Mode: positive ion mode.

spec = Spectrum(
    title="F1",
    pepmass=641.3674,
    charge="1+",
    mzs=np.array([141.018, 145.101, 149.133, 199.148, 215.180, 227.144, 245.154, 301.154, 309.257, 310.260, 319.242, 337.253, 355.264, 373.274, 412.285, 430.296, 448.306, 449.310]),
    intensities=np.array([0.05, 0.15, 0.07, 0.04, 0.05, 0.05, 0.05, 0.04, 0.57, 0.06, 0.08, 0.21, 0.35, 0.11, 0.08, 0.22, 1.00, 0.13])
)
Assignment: C32H53N2O11+; most likely C32H49NO11 as [M+NH4]+. No structure assigned. Class: Steroids and steroid derivatives. Elutes at 3.6 min.
Candidates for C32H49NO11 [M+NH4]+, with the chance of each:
- CC(CCC(=O)NCC(=O)O)C1CCC2C3CCC4CC(OC(=O)C(O)C(O)C(O)C(O)C=O)CCC4(C)C3CC(=O)C12C (in silico) 8%
- CC(CCC(=O)NCC(=O)O)C1CCC2C3CCC4CC(OC5OC(C(=O)O)C(O)C(O)C5O)CCC4(C)C3CC(=O)C12C (in silico) 6%
- not listed 86%
Assigned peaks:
- 141.018 = C6H5O4+
- 145.101 = C11H13+
- 149.133 = C11H17+
- 199.148 = C15H19+
- 215.180 = C16H23+
- 227.144 = C16H19O+
- 245.154 = C16H21O2+
- 301.154 = C17H21N2O3+
- 309.257 = C23H33+
- 319.242 = C24H31+
- 337.253 = C24H33O+
- 355.264 = C24H35O2+
- 373.274 = C24H37O3+
- 412.285 = C26H38NO3+
- 430.296 = C26H40NO4+
- 448.306 = C26H42NO5+

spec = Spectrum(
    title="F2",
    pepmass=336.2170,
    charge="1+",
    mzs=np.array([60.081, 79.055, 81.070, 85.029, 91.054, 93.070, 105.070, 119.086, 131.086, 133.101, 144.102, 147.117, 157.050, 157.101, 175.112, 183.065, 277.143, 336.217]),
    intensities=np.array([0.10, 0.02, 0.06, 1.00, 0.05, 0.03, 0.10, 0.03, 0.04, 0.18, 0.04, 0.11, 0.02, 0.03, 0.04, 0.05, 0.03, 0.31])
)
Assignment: Composition C19H30NO4+; not identified further. Class: Fatty Acyls. Elutes at 3.6 min.
Assigned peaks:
- 60.081 = C3H10N+
- 81.070 = C6H9+
- 85.029 = C4H5O2+
- 91.054 = C7H7+
- 105.070 = C8H9+
- 131.086 = C10H11+
- 133.101 = C10H13+
- 144.102 = C7H14NO2+
- 147.117 = C11H15+
- 175.112 = C12H15O+
- 183.065 = C9H11O4+
- 336.217 = C19H30NO4+ precursor

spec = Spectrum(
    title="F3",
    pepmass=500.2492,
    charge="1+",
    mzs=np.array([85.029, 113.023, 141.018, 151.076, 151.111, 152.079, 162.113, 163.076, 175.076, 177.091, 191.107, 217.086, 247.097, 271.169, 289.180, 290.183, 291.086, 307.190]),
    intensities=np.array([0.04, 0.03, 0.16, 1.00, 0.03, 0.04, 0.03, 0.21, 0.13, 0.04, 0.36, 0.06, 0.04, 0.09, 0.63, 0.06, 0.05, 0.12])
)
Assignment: C24H38NO10+; most likely C24H34O10 as [M+NH4]+. No structure assigned. Elutes at 3.7 min.
Assigned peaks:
- 141.018 = C6H5O4+
- 151.076 = C9H11O2+
- 163.076 = C10H11O2+
- 175.076 = C11H11O2+
- 191.107 = C12H15O2+
- 217.086 = C13H13O3+
- 271.169 = C18H23O2+
- 289.180 = C18H25O3+
- 307.190 = C18H27O4+

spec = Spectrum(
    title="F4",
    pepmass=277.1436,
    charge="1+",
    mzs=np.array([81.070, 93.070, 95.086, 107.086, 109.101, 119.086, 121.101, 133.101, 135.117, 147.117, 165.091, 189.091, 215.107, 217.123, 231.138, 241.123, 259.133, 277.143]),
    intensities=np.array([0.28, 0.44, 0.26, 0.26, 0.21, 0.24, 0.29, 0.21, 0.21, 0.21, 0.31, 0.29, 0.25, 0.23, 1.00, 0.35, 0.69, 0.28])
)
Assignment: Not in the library, but it fragments like 7alpha-Hydroxydehydrocostus lactone (C=C1CCC2(O)C(=C)C(=O)OC2C2C(=C)CCC12) offset by +30.0106 = +CH2O. That gives C16H20O4 ([M+H]+). Treat the relationship as a lead only. Elutes at 3.6 min.
Assigned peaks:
- 81.070 = C6H9+
- 93.070 = C7H9+
- 95.086 = C7H11+
- 107.086 = C8H11+
- 109.101 = C8H13+
- 119.086 = C9H11+
- 121.101 = C9H13+
- 133.101 = C10H13+
- 135.117 = C10H15+
- 147.117 = C11H15+
- 165.091 = C10H13O2+
- 189.091 = C12H13O2+ loss of C4H8O2
- 217.123 = C14H17O2+ loss of C2H4O2
- 231.138 = C15H19O2+ loss of CH2O2
- 241.123 = C16H17O2+ loss of 2 H2O
- 259.133 = C16H19O3+ loss of H2O
- 277.143 = C16H21O4+ precursor

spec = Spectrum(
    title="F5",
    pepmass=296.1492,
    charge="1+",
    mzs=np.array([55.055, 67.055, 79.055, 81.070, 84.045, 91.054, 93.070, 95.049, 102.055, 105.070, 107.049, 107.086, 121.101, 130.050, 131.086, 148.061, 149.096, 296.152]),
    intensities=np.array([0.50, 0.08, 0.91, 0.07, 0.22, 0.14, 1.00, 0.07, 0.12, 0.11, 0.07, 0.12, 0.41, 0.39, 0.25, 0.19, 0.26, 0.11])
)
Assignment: C15H22NO5+; most likely C15H21NO5 as [M+H]+. No structure assigned. Class: Carboxylic acids and derivatives. Elutes at 3.6 min.
Assigned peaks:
- 55.055 = C4H7+
- 67.055 = C5H7+
- 79.055 = C6H7+
- 81.070 = C6H9+
- 84.045 = C4H6NO+
- 91.054 = C7H7+
- 93.070 = C7H9+
- 95.049 = C6H7O+
- 102.055 = C4H8NO2+
- 105.070 = C8H9+
- 107.049 = C7H7O+
- 107.086 = C8H11+
- 121.101 = C9H13+
- 130.050 = C5H8NO3+
- 131.086 = C10H11+
- 148.061 = C5H10NO4+
- 149.096 = C10H13O+
- 296.152 = C15H22NO5+ precursor

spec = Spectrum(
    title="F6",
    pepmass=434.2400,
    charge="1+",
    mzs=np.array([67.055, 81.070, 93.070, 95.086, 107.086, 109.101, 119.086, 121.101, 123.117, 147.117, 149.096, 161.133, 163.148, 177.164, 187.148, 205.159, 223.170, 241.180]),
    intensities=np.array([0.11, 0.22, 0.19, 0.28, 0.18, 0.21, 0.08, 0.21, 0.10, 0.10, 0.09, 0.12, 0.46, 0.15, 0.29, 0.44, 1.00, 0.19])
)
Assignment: C20H36NO9+; most likely C20H32O9 as [M+NH4]+. No structure assigned. Elutes at 3.6 min.
Assigned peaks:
- 67.055 = C5H7+
- 81.070 = C6H9+
- 93.070 = C7H9+
- 95.086 = C7H11+
- 107.086 = C8H11+
- 109.101 = C8H13+
- 119.086 = C9H11+
- 121.101 = C9H13+
- 123.117 = C9H15+
- 147.117 = C11H15+
- 149.096 = C10H13O+
- 161.133 = C12H17+
- 163.148 = C12H19+
- 177.164 = C13H21+
- 187.148 = C14H19+
- 205.159 = C14H21O+
- 223.170 = C14H23O2+
- 241.180 = C14H25O3+

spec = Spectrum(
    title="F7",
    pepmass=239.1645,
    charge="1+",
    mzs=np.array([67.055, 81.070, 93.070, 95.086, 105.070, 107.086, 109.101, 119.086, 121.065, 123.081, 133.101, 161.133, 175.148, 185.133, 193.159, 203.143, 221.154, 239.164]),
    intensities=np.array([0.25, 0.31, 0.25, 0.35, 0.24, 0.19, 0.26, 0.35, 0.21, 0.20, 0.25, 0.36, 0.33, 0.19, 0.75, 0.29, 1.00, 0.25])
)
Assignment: Composition C14H23O3+; not identified further. Elutes at 3.6 min.
Assigned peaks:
- 67.055 = C5H7+
- 81.070 = C6H9+
- 93.070 = C7H9+
- 95.086 = C7H11+
- 105.070 = C8H9+
- 107.086 = C8H11+
- 109.101 = C8H13+
- 119.086 = C9H11+
- 121.065 = C8H9O+
- 123.081 = C8H11O+
- 133.101 = C10H13+
- 161.133 = C12H17+ loss of C2H6O3
- 175.148 = C13H19+ loss of CH2O2 + H2O
- 185.133 = C14H17+ loss of 3 H2O
- 193.159 = C13H21O+ loss of CH2O2
- 203.143 = C14H19O+ loss of 2 H2O
- 221.154 = C14H21O2+ loss of H2O
- 239.164 = C14H23O3+ precursor

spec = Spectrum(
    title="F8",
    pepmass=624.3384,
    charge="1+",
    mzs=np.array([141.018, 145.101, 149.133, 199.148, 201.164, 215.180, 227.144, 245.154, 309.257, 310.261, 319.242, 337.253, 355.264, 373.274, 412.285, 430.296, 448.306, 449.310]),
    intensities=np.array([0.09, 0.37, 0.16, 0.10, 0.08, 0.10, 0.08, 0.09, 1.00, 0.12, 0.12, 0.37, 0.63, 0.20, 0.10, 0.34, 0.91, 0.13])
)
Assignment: C32H50NO11+; most likely C32H49NO11 as [M+H]+. No structure assigned. Class: Steroids and steroid derivatives. Elutes at 3.6 min.
Assigned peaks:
- 141.018 = C6H5O4+
- 145.101 = C11H13+
- 149.133 = C11H17+
- 199.148 = C15H19+
- 201.164 = C15H21+
- 215.180 = C16H23+
- 227.144 = C16H19O+
- 245.154 = C16H21O2+
- 309.257 = C23H33+
- 319.242 = C24H31+
- 337.253 = C24H33O+
- 355.264 = C24H35O2+
- 373.274 = C24H37O3+
- 412.285 = C26H38NO3+
- 430.296 = C26H40NO4+
- 448.306 = C26H42NO5+

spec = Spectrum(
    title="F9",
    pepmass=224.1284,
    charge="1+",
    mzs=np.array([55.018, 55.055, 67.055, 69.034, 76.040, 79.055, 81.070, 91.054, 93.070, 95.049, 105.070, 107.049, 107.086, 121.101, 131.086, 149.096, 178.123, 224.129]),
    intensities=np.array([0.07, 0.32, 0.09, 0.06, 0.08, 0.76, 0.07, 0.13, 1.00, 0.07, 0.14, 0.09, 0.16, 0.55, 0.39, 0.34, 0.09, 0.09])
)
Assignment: Composition C12H18NO3+; not identified further. Class: Carboxylic acids and derivatives. Elutes at 3.6 min.
Assigned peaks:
- 55.018 = C3H3O+
- 55.055 = C4H7+
- 67.055 = C5H7+
- 69.034 = C4H5O+
- 76.040 = C2H6NO2+
- 79.055 = C6H7+
- 81.070 = C6H9+
- 91.054 = C7H7+
- 93.070 = C7H9+
- 95.049 = C6H7O+
- 105.070 = C8H9+
- 107.049 = C7H7O+
- 107.086 = C8H11+
- 121.101 = C9H13+
- 131.086 = C10H11+ loss of C2H7NO3
- 149.096 = C10H13O+ loss of C2H5NO2
- 178.123 = C11H16NO+ loss of CH2O2
- 224.129 = C12H18NO3+ precursor

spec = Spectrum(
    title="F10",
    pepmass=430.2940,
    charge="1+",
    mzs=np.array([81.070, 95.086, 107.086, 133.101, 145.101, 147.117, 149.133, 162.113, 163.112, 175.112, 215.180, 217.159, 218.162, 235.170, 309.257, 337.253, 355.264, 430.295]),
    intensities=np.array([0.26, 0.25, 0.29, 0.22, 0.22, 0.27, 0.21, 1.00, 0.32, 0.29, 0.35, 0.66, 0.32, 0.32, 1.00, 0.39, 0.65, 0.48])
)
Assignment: Composition C26H40NO4+; not identified further. Class: Steroids and steroid derivatives. Elutes at 3.6 min.
Assigned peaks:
- 81.070 = C6H9+
- 95.086 = C7H11+
- 107.086 = C8H11+
- 133.101 = C10H13+
- 145.101 = C11H13+
- 147.117 = C11H15+
- 149.133 = C11H17+
- 162.113 = C7H16NO3+
- 163.112 = C11H15O+
- 175.112 = C12H15O+
- 215.180 = C16H23+
- 217.159 = C15H21O+
- 235.170 = C15H23O2+
- 309.257 = C23H33+
- 337.253 = C24H33O+ loss of C2H7NO3
- 355.264 = C24H35O2+ loss of C2H5NO2
- 430.295 = C26H40NO4+ precursor

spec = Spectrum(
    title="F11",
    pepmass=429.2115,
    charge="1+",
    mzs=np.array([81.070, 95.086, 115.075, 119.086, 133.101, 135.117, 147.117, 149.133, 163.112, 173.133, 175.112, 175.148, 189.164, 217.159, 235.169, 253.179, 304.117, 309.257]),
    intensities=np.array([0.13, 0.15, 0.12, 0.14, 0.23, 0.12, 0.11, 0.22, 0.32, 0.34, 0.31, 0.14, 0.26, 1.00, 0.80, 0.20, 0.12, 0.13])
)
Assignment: C21H33O9+; most likely C21H32O9 as [M+H]+. No structure assigned. Elutes at 3.6 min.
Assigned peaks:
- 81.070 = C6H9+
- 95.086 = C7H11+
- 115.075 = C6H11O2+
- 119.086 = C9H11+
- 133.101 = C10H13+
- 135.117 = C10H15+
- 147.117 = C11H15+
- 149.133 = C11H17+
- 163.112 = C11H15O+
- 173.133 = C13H17+
- 175.112 = C12H15O+
- 175.148 = C13H19+
- 189.164 = C14H21+
- 217.159 = C15H21O+
- 235.169 = C15H23O2+
- 253.179 = C15H25O3+
- 304.117 = C13H20O8+•

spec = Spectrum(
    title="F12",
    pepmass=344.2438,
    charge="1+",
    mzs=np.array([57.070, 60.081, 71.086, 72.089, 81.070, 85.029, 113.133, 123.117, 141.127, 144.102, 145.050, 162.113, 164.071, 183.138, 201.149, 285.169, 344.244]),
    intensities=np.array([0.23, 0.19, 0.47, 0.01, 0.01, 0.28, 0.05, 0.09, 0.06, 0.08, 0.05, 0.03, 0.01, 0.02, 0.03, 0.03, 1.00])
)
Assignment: Lipid: CAR 11:1;O (C18H33NO5, [M+H]+). Only the carbons, unsaturation and extra oxygens of the chain are known. Elutes at 3.7 min.
Assigned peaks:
- 57.070 = C4H9+
- 60.081 = C3H10N+
- 71.086 = C5H11+
- 85.029 = C4H5O2+
- 113.133 = C8H17+
- 123.117 = C9H15+
- 141.127 = C9H17O+
- 144.102 = C7H14NO2+
- 145.050 = C6H9O4+
- 162.113 = C7H16NO3+
- 183.138 = C11H19O2+
- 201.149 = C11H21O3+
- 285.169 = C15H25O5+ loss of C3H9N
- 344.244 = C18H34NO5+ precursor

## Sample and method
Species: Homo sapiens
Instrument: Q Exactive
Method: C18 positive ESI, Q Exactive
Material: urine
Clinical group: healthy
Extract: methanol
Data set: Amerindians UrbanizationGradient
